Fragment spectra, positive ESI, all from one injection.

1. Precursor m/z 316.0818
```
(71.0728,6)
(72.0805,29)
(84.0444,13) <C4H6NO+>
(84.0804,17)
(85.0282,43) <C4H5O2+>
(86.0962,18)
(102.0913,18)
(125.0234,11) <C6H5O3+>
(128.1062,8)
(144.0658,12)
(161.0923,21)
(186.0551,100) <C11H8NO2+>
(187.0862,7)
(316.0818,9) <C16H14NO6+ precursor>
```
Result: Level 4: C16H13NO6 | [M+H]+. Elutes at 3.3 min.

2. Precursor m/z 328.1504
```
(68.0493,9) <C4H6N+>
(70.0651,6) <C4H8N+>
(72.0807,9) <C4H10N+>
(86.0964,16) <C5H12N+>
(95.0603,19) <C5H7N2+>
(110.0711,8) <C5H8N3+>
(111.0554,6) <C5H7N2O+>
(116.0708,7) <C5H10NO2+>
(123.0552,61) <C6H7N2O+>
(139.0503,12) <C6H7N2O2+>
(151.0501,100) <C7H7N2O2+>
(164.0453,4) <C7H6N3O2+>
(179.0450,76) <C8H7N2O3+>
(197.0553,34) <C8H9N2O4+>
```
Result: C14H22N3O6+; most likely C14H21N3O6 as [M+H]+. No structure assigned. Elutes at 3.2 min.

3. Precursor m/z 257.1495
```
(56.0493,5) <C3H6N+>
(69.0697,17) <C5H9+>
(70.0651,3)
(84.0441,81) <C4H6NO+>
(84.0804,4)
(86.0962,100) <C5H12N+>
(96.0441,3)
(130.0498,87) <C5H8NO3+>
(151.1232,5) <C9H15N2+>
(152.1069,34) <C9H14NO+>
(169.1337,3)
(170.1178,12) <C9H16NO2+>
(197.1295,4)
(198.1120,7) <C10H16NO3+>
```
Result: Composition C12H21N2O4+; not identified further. This ion alone may not settle the call. Elutes at 3.5 min.

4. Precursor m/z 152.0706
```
(65.0384,11) <C5H5+>
(82.0650,3) <C5H8N+>
(92.0493,14) <C6H6N+>
(110.0600,100) <C6H8NO+>
(111.0440,7) <C6H7O2+>
```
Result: [M+H]+, C8H9NO2, O=C(C)Nc1ccc(O)cc1, Acetaminophen [level 2] The isomer 3-Acetamidophenol (CC(=O)Nc1cccc(O)c1) fits about as well. Elutes at 3.3 min.

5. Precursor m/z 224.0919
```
(69.0696,7) <C5H9+>
(79.0544,3)
(85.0282,2)
(91.0539,3)
(94.0649,6) <C6H8N+>
(108.0806,7) <C7H10N+>
(109.0519,4)
(112.0754,7) <C6H10NO+>
(122.0963,62) <C8H12N+>
(136.0756,18) <C8H10NO+>
(150.0914,100) <C9H12NO+>
(164.0707,3)
(178.0867,5) <C10H12NO2+>
(196.0968,3)
```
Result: C11H14NO4+; most likely C11H13NO4 as [M+H]+. No structure assigned. Elutes at 2.9 min.

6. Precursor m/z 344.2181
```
(70.0648,6) <C4H8N+>
(84.0443,9) <C4H6NO+>
(84.0807,68) <C5H10N+>
(86.0963,36) <C5H12N+>
(126.0914,100) <C7H12NO+>
(128.1070,23) <C7H14NO+>
(143.1180,6) <C7H15N2O+>
(152.0707,14) <C8H10NO2+>
(180.0658,8) <C9H10NO3+>
(189.1237,57) <C8H17N2O3+>
(196.0607,6)
(197.0535,21)
(198.0760,6) <C9H12NO4+>
(226.0721,11)
```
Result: C16H30N3O5+; most likely C16H29N3O5 as [M+H]+. No structure assigned. Likely class: Carboxylic acids and derivatives. This ion alone may not settle the call. Elutes at 3.5 min.

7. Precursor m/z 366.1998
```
(84.0441,37) <C4H6NO+>
(86.0965,10) <C5H12N+>
(90.0546,48) <C3H8NO2+>
(130.0497,20) <C5H8NO3+>
(136.0755,13) <C8H10NO+>
(148.0600,19) <C5H10NO4+>
(163.0390,9) <C9H7O3+>
(165.0997,100) <C7H14N2NaO+>
(166.0838,62) <C7H13NNaO2+>
(177.0539,10) <C10H9O3+>
(189.0542,11) <C11H9O3+>
(196.0944,23) <C8H15NNaO3+>
(211.1053,82) <C8H16N2NaO3+>
(366.2005,32) <C16H29N3NaO5+ precursor>
```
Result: C16H29N3NaO5+; most likely C16H29N3O5 as [M+Na]+. No structure assigned. Elutes at 3.5 min.

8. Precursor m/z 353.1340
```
(68.0492,6)
(84.0441,15) <C4H6NO+>
(96.0442,4)
(103.0540,8) <C8H7+>
(107.0487,3) <C7H7O+>
(114.0547,28) <C5H8NO2+>
(120.0806,100) <C8H10N+>
(131.0489,6) <C9H7O+>
(142.0498,28) <C6H8NO3+>
(149.0596,2) <C9H9O2+>
(166.0863,33) <C9H12NO2+>
(186.0913,8) <C12H12NO+>
(232.0973,10) <C13H14NO3+>
(278.1030,4)
```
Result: Level 3: related to the [M+H]+ ion of Glutamylphenylalanine, NC(CCC(=O)NC(Cc1ccccc1)C(=O)O)C(=O)O, with +C2H2O2 (+58.0055 Da). (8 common, 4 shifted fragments) Likely C16H20N2O7, observed as [M+H]+. The link is tentative. Elutes at 2.9 min.

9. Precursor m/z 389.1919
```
(70.0649,12) <C4H8N+>
(84.0441,33) <C4H6NO+>
(86.0961,70) <C5H12N+>
(130.0497,27) <C5H8NO3+>
(132.1016,28) <C6H14NO2+>
(142.0499,12) <C6H8NO3+>
(146.0809,16) <C6H12NO3+>
(166.0863,66) <C9H12NO2+>
(194.0811,27) <C10H12NO3+>
(198.1124,60) <C10H16NO3+>
(212.0920,100) <C10H14NO4+>
(240.0871,56) <C11H14NO5+>
(244.1182,76) <C11H18NO5+>
(389.1961,13)
```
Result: C17H29N2O8+; most likely C17H28N2O8 as [M+H]+. No structure assigned. Elutes at 3.1 min.

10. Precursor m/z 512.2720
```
(70.0649,100) <C4H8N+>
(72.0805,20) <C4H10N+>
(74.0598,7) <C3H8NO+>
(116.0704,18) <C5H10NO2+>
(159.0753,6)
(183.1493,34) <C10H19N2O+>
(199.1068,6) <C9H15N2O3+>
(211.1446,13) <C11H19N2O2+>
(213.1236,99) <C10H17N2O3+>
(256.1297,4) <C11H18N3O4+>
(284.1258,20) <C14H20O6+•>
(365.9634,4)
(369.2135,8) <C17H29N4O5+>
(507.0860,4)
```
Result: Composition C23H38N5O8+; not identified further. This ion alone may not settle the call. Elutes at 3.4 min.

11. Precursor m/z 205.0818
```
(55.9347,5)
(70.0288,9) <C3H4NO+>
(74.0239,90) <C2H4NO2+>
(84.0447,24) <C4H6NO+>
(84.0808,4) <C5H10N+>
(88.0397,100) <C3H6NO2+>
(91.0543,5)
(94.0293,8) <C5H4NO+>
(96.0449,6) <C5H6NO+>
(99.1138,4)
(116.0349,32) <C4H6NO3+>
(120.0809,10)
(134.0457,98)
(141.0667,8)
```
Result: C7H13N2O5+; most likely C7H12N2O5 as [M+H]+. No structure assigned. Likely class: Carboxylic acids and derivatives. Elutes at 3.1 min.
Chance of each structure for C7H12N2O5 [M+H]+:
Ala-asp, CC(N)C(=O)NC(CC(=O)O)C(=O)O (0.27)
not listed (0.73)

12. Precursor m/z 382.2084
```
(86.0961,4)
(110.0712,100) <C5H8N3+>
(156.0268,7)
(156.0766,5) <C6H10N3O2+>
(173.1281,3)
(196.0938,3)
(221.1266,20) <C10H15N5O+•>
(223.1566,3)
(249.1216,8)
(251.1140,10) <C11H15N4O3+>
(251.1501,4)
(253.1163,13) <C10H15N5O3+•>
(267.1321,19) <C11H17N5O3+•>
(269.1613,10) <C12H21N4O3+>
```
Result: C17H28N5O5+; most likely C17H27N5O5 as [M+H]+. No structure assigned. Elutes at 3.1 min.

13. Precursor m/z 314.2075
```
(68.0493,8) <C4H6N+>
(69.0696,12) <C5H9+>
(70.0649,7) <C4H8N+>
(72.0805,14) <C4H10N+>
(86.0961,100) <C5H12N+>
(98.0962,27) <C6H12N+>
(112.1119,34) <C7H14N+>
(128.1070,6) <C7H14NO+>
(130.0497,8) <C5H8NO3+>
(155.1178,81) <C8H15N2O+>
(159.0765,21) <C6H11N2O3+>
(169.1337,25) <C9H17N2O+>
(197.1280,15) <C10H17N2O2+>
(201.1236,65) <C9H17N2O3+>
```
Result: Composition C15H28N3O4+; not identified further. This ion alone may not settle the call. Elutes at 3.3 min.

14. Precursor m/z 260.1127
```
(55.0176,9) <C3H3O+>
(69.0696,11) <C5H9+>
(70.0649,3)
(73.0282,5) <C3H5O2+>
(78.0689,2)
(84.0443,2)
(84.0805,4)
(86.0962,100) <C5H12N+>
(100.0388,7) <C4H6NO2+>
(101.0232,13) <C4H5O3+>
(112.0752,2)
(132.1015,5) <C6H14NO2+>
(201.2191,2)
(214.1081,5)
```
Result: C11H18NO6+; most likely C11H17NO6 as [M+H]+. No structure assigned. Elutes at 3.2 min.

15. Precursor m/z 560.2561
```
(84.0446,6) <C4H6NO+>
(86.0961,48) <C5H12N+>
(110.0711,10) <C5H8N3+>
(130.0495,6) <C5H8NO3+>
(134.9523,6)
(148.0605,6) <C5H10NO4+>
(185.0917,11) <C8H13N2O3+>
(203.1026,100) <C8H15N2O4+>
(213.0875,6) <C9H13N2O4+>
(217.1183,43) <C9H17N2O4+>
(229.1187,9) <C10H17N2O4+>
(231.0983,9)
(235.0732,6)
(393.1515,6)
```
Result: C23H38N5O11+; most likely C23H37N5O11 as [M+H]+. No structure assigned. Elutes at 2.9 min.

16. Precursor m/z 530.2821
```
(72.0804,2)
(84.0439,3)
(86.0960,8) <C5H12N+>
(130.0491,2)
(157.0970,12) <C7H13N2O2+>
(185.0918,9) <C8H13N2O3+>
(187.1075,25) <C8H15N2O3+>
(215.1025,6) <C9H15N2O4+>
(229.1547,100) <C11H21N2O3+>
(302.1341,3)
(316.1870,19) <C14H26N3O5+>
(342.1508,2)
```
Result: C23H40N5O9+; most likely C23H39N5O9 as [M+H]+. No structure assigned. Likely class: Polypeptides. Elutes at 3.5 min.

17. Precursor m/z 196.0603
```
(68.0129,16) <C3H2NO+>
(68.0492,25) <C4H6N+>
(69.0696,8)
(70.0285,11) <C3H4NO+>
(72.9368,11)
(80.0492,70) <C5H6N+>
(84.0443,9) <C4H6NO+>
(108.0442,100) <C6H6NO+>
(113.9636,10)
(122.0963,37)
(126.0548,9) <C6H8NO2+>
(136.0393,100) <C7H6NO2+>
(150.0913,24)
(196.0609,9) <C9H10NO4+ precursor>
```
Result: Composition C9H10NO4+; not identified further. Elutes at 3.0 min.

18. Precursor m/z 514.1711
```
(70.0648,14) <C4H8N+>
(72.0806,13) <C4H10N+>
(74.0597,26) <C3H8NO+>
(84.0441,17) <C4H6NO+>
(95.0489,68) <C6H7O+>
(100.0754,100) <C5H10NO+>
(113.0595,81) <C6H9O2+>
(118.0860,24) <C5H12NO2+>
(144.1018,54) <C7H14NO2+>
(291.0655,27) <C18H11O4+>
(293.0811,13) <C18H13O4+>
(322.1081,21) <C19H16NO4+>
(496.1602,20) <C26H26NO9+>
(514.1721,13) <C26H28NO10+ precursor>
```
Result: Composition C26H28NO10+; not identified further. Elutes at 3.2 min.

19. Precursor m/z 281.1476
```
(70.0648,4) <C4H8N+>
(84.0806,4) <C5H10N+>
(110.0706,4)
(118.0316,4)
(120.0809,6) <C8H10N+>
(129.0549,4)
(136.0756,4) <C8H10NO+>
(149.0234,6) <C8H5O3+>
(156.0659,5) <C7H10NO3+>
(193.1310,100) <C9H18N2NaO+>
(194.1150,23) <C9H17NNaO2+>
(235.1077,5)
(239.1378,4)
(281.1478,50) <C12H22N2NaO4+ precursor>
```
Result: C12H22N2NaO4+; most likely C12H22N2O4 as [M+Na]+. No structure assigned. Likely class: Carboxylic acids and derivatives. Elutes at 2.9 min.
Chance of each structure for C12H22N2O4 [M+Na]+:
CCCC(=O)NCCCCC(NC(C)=O)C(=O)O (in silico) (0.12)
CC(=O)NCCCCCCC(NC(C)=O)C(=O)O (in silico) (0.03)
not listed (0.85)

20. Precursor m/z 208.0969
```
(79.0540,2)
(91.0541,3)
(106.0649,13) <C7H8N+>
(107.0488,9) <C7H7O+>
(121.0645,30) <C8H9O+>
(134.0598,100) <C8H8NO+>
(135.0680,2)
(137.0595,14) <C8H9O2+>
(139.0749,3)
(148.0756,3)
(149.0596,7) <C9H9O2+>
(149.1076,3)
(166.0862,80) <C9H12NO2+>
```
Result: Composition C11H14NO3+; not identified further. Elutes at 3.2 min.

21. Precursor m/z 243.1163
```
(84.0442,3)
(86.0598,17) <C4H8NO+>
(86.0962,23) <C5H12N+>
(96.0806,5) <C6H10N+>
(116.0341,4)
(124.0755,100) <C7H10NO+>
(184.0793,10) <C9H14NOS+>
(201.1056,4) <C9H17N2OS+>
(243.1166,2) <C11H19N2O2S+ precursor>
```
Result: Composition C11H19N2O2S+; not identified further. Elutes at 3.0 min.

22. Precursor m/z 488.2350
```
(84.0442,13) <C4H6NO+>
(86.0962,22) <C5H12N+>
(128.1068,58) <C7H14NO+>
(130.0497,58) <C5H8NO3+>
(141.0659,9) <C6H9N2O2+>
(147.0763,100) <C5H11N2O3+>
(156.1017,17) <C8H14NO2+>
(159.0761,7) <C6H11N2O3+>
(185.0556,14) <C7H9N2O4+>
(187.0712,11) <C7H11N2O4+>
(244.0927,11) <C9H14N3O5+>
(245.0768,14) <C9H13N2O6+>
(262.1031,43) <C9H16N3O6+>
(333.1404,14) <C12H21N4O7+>
```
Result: C20H34N5O9+; most likely C20H33N5O9 as [M+H]+. No structure assigned. Elutes at 2.9 min.

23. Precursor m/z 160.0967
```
(55.0541,10) <C4H7+>
(55.9343,18)
(56.9347,10)
(68.0493,8) <C4H6N+>
(69.0697,7) <C5H9+>
(72.9369,12)
(81.0697,7) <C6H9+>
(82.0650,19) <C5H8N+>
(96.0806,94) <C6H10N+>
(100.0756,33) <C5H10NO+>
(113.9638,7)
(124.0757,100) <C7H10NO+>
(142.0863,14) <C7H12NO2+>
(160.0969,27) <C7H14NO3+ precursor>
```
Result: C7H14NO3+; most likely C7H13NO3 as [M+H]+. No structure assigned. Elutes at 3.4 min.
Chance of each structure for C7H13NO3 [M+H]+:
7-amino-3-oxoheptanoic acid, NCCCCC(=O)CC(=O)O (0.06)
O=C(O)CC(O)C1CCCN1 (in silico) (0.06)
not listed (0.88)

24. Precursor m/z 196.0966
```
(55.0177,4) <C3H3O+>
(69.0696,16) <C5H9+>
(80.0492,14) <C5H6N+>
(81.0696,4) <C6H9+>
(84.0441,9) <C4H6NO+>
(94.0649,11) <C6H8N+>
(108.0442,12) <C6H6NO+>
(108.0806,12) <C7H10N+>
(112.0755,6) <C6H10NO+>
(122.0598,11) <C7H8NO+>
(122.0963,100) <C8H12N+>
(136.0393,13) <C7H6NO2+>
(150.0550,12) <C8H8NO2+>
(150.0914,57) <C9H12NO+>
```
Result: Composition C10H14NO3+; not identified further. Elutes at 2.9 min.

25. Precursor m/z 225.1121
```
(57.0332,3)
(70.0648,2)
(75.0439,3)
(84.0442,4)
(86.0597,5)
(91.0539,65) <C7H7+>
(95.0488,8) <C6H7O+>
(119.0489,33) <C8H7O+>
(136.0519,3)
(137.0595,3)
(151.0753,100) <C9H11O2+>
```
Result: C12H17O4+; most likely C12H16O4 as [M+H]+. No structure assigned. Likely class: Phenols. Elutes at 3.3 min.
Chance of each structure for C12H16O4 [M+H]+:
2-(4-hydroxy-3-methoxyphenyl)ethyl propanoate, CCC(=O)OCCc1ccc(O)c(OC)c1 (0.24)
not listed (0.76)

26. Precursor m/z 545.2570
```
(84.0443,31) <C4H6NO+>
(86.0962,36) <C5H12N+>
(101.0708,23) <C4H9N2O+>
(128.1069,88) <C7H14NO+>
(141.0661,24) <C6H9N2O2+>
(156.1019,40) <C8H14NO2+>
(159.0766,27) <C6H11N2O3+>
(186.0877,50) <C7H12N3O3+>
(187.0715,100)
(204.0982,44) <C7H14N3O4+>
(227.1396,24) <C11H19N2O3+>
(244.0933,36) <C9H14N3O5+>
(302.0993,25) <C13H18O8+•>
(315.1309,31) <C14H21NO7+•>
```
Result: C22H37N6O10+; most likely C22H36N6O10 as [M+H]+. No structure assigned. Elutes at 2.9 min.

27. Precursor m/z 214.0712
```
(53.0385,3)
(68.0128,10) <C3H2NO+>
(68.0492,9) <C4H6N+>
(70.0285,18) <C3H4NO+>
(70.0648,5) <C4H8N+>
(80.0491,41) <C5H6N+>
(84.0442,10) <C4H6NO+>
(85.0281,14) <C4H5O2+>
(86.0962,3)
(100.0756,3)
(108.0442,100) <C6H6NO+>
(114.0547,3)
(126.0547,16) <C6H8NO2+>
(136.0392,58) <C7H6NO2+>
```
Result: C9H12NO5+; most likely C9H11NO5 as [M+H]+. No structure assigned. Elutes at 3.0 min.

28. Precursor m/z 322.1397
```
(70.0647,8) <C4H8N+>
(116.0701,9) <C5H10NO2+>
(121.0757,7) <C7H9N2+>
(135.0912,7) <C8H11N2+>
(147.0913,100) <C9H11N2+>
(149.1070,17) <C9H13N2+>
(175.0862,8) <C10H11N2O+>
(193.0966,27) <C10H13N2O2+>
(195.1125,27) <C10H15N2O2+>
(230.1288,48) <C13H16N3O+>
(258.1237,47) <C14H16N3O2+>
(276.1342,79) <C14H18N3O3+>
(304.1302,10)
(322.1400,44) <C15H20N3O5+ precursor>
```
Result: C15H20N3O5+; most likely C15H19N3O5 as [M+H]+. No structure assigned. Elutes at 3.2 min.

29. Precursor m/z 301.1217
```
(98.0600,11) <C5H8NO+>
(124.0756,100) <C7H10NO+>
(144.0656,6) <C6H10NO3+>
(158.0634,48) <C7H12NOS+>
(184.0793,3)
(213.1058,3)
(255.1163,5) <C12H19N2O2S+>
(259.1112,6) <C11H19N2O3S+>
(301.1226,2) <C13H21N2O4S+ precursor>
```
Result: C13H21N2O4S+; most likely C13H20N2O4S as [M+H]+. No structure assigned. Elutes at 3.1 min.

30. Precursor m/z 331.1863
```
(69.0697,6) <C5H9+>
(70.0649,8) <C4H8N+>
(84.0441,9) <C4H6NO+>
(84.0803,4) <C5H10N+>
(86.0961,44) <C5H12N+>
(102.0547,4) <C4H8NO2+>
(110.0707,3)
(126.0911,29) <C7H12NO+>
(130.0497,18) <C5H8NO3+>
(132.1017,22) <C6H14NO2+>
(154.0861,100) <C8H12NO2+>
(198.1126,21) <C10H16NO3+>
(200.0919,22) <C9H14NO4+>
(244.1187,15)
```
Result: C15H27N2O6+; most likely C15H26N2O6 as [M+H]+. No structure assigned. Elutes at 3.0 min.

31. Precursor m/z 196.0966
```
(55.0541,22) <C4H7+>
(69.0697,16) <C5H9+>
(70.0649,16) <C4H8N+>
(72.9369,39)
(81.0697,17) <C6H9+>
(84.0442,32) <C4H6NO+>
(94.0650,14) <C6H8N+>
(108.0805,50) <C7H10N+>
(113.9636,39)
(122.0963,100) <C8H12N+>
(131.9739,12)
(150.0913,83) <C9H12NO+>
(168.1014,12) <C9H14NO2+>
(196.0972,15) <C10H14NO3+ precursor>
```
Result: Composition C10H14NO3+; not identified further. Elutes at 3.4 min.

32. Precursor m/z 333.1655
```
(72.0805,8) <C4H10N+>
(84.0442,34) <C4H6NO+>
(86.0962,100) <C5H12N+>
(87.0995,8)
(96.0442,7) <C5H6NO+>
(98.0599,7) <C5H8NO+>
(114.0549,26) <C5H8NO2+>
(128.0705,6) <C6H10NO2+>
(130.0862,7) <C6H12NO2+>
(132.1018,19) <C6H14NO2+>
(142.0498,32) <C6H8NO3+>
(156.0655,12) <C7H10NO3+>
(198.1125,15) <C10H16NO3+>
(244.1185,6) <C11H18NO5+>
```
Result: C14H25N2O7+; most likely C14H24N2O7 as [M+H]+. No structure assigned. Elutes at 3.1 min.

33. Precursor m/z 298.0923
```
(85.0280,16) <C4H5O2+>
(120.0805,71) <C8H10N+>
(122.0598,17) <C7H8NO+>
(146.0599,26) <C9H8NO+>
(148.0755,41) <C9H10NO+>
(150.0547,14) <C8H8NO2+>
(162.0911,21) <C10H12NO+>
(166.0862,21) <C9H12NO2+>
(168.0654,23) <C8H10NO3+>
(188.0708,21) <C11H10NO2+>
(194.0811,100) <C10H12NO3+>
(212.0918,23) <C10H14NO4+>
(236.0921,36) <C12H14NO4+>
(252.0870,14) <C12H14NO5+>
```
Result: C13H16NO7+; most likely C13H15NO7 as [M+H]+. No structure assigned. Likely class: Carboxylic acids and derivatives. Elutes at 3.2 min.

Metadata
Source: Amycolatopsis japonicum
Mass spectrometer: Orbitrap ID-X
Preparation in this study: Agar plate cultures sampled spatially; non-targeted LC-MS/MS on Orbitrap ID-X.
Setting: agar plate
Data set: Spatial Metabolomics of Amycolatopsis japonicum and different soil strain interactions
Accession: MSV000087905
